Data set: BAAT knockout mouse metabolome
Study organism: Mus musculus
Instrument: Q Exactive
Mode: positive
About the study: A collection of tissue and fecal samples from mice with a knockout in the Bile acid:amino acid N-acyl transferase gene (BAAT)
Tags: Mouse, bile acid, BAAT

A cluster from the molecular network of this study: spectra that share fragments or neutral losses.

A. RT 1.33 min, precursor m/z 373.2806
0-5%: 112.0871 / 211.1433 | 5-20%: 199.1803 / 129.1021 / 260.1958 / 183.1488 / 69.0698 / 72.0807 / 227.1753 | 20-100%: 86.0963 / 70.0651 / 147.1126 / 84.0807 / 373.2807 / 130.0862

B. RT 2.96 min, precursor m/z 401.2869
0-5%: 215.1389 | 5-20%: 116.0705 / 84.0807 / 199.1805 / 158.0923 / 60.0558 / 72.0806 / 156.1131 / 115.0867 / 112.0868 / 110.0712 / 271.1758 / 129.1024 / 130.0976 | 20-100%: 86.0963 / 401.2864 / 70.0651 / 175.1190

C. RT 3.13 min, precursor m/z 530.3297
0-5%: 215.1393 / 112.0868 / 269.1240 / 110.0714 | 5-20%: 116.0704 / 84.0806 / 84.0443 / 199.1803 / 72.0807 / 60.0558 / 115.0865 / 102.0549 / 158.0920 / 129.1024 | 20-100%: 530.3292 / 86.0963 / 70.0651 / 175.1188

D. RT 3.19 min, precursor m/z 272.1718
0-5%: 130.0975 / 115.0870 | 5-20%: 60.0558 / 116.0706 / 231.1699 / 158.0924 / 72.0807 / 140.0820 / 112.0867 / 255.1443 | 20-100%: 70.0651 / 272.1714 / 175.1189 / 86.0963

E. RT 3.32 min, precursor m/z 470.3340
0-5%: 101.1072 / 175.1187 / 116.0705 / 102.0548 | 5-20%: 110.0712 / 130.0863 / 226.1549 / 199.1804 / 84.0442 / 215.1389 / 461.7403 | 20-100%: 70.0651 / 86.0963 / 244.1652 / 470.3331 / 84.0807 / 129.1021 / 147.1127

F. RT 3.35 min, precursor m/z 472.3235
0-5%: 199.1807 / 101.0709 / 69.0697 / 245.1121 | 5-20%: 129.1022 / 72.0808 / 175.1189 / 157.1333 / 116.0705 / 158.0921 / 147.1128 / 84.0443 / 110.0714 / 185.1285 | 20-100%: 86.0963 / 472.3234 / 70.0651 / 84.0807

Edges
B = A +N2 (28.0063)
E = A +C5H7NO (97.0535)
C = B +C5H7NO3 (129.0428)
F = B +C3H5NO (71.0366)
B = D +C7H15NO (129.1151)

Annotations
A: [M+H]+ of C18H36N4O4. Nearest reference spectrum isoleucylisoleucyllysine, CCC(C)C(N)C(=O)NC(C(=O)NC(CCCCN)C(=O)O)C(C)CC; the fit is partial, so an isomer is as likely. Class: Polypeptides.
B: leucylisoleucylarginine, C18H36N6O4, [M+H]+, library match (level 2). SMILES CCC(C)C(NC(=O)C(N)CC(C)C)C(=O)NC(CCCN=C(N)N)C(=O)O Could also be leucylleucylarginine (CC(C)CC(N)C(=O)NC(CC(C)C)C(=O)NC(CCCN=C(N)N)C(=O)O). Compound class: Organic Polymers > Polypeptides.
E: Ion C23H44N5O5+, likely [M+H]+ of C23H43N5O5; structure open. Likely class: Polypeptides.
C: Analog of leucylisoleucylarginine (CCC(C)C(NC(=O)C(N)CC(C)C)C(=O)NC(CCCN=C(N)N)C(=O)O); mass difference +129.0426, +C5H7NO3. Likely C23H43N7O7, observed as [M+H]+. Probably a glutamyl residue added; the site is not known. The formula is firmer than the structure.
F: Ion C21H42N7O5+, likely [M+H]+ of C21H41N7O5; structure open. Likely class: Polypeptides.
D: Ion C11H22N5O3+, likely [M+H]+ of C11H21N5O3; structure open. Likely class: Carboxylic acids and derivatives.
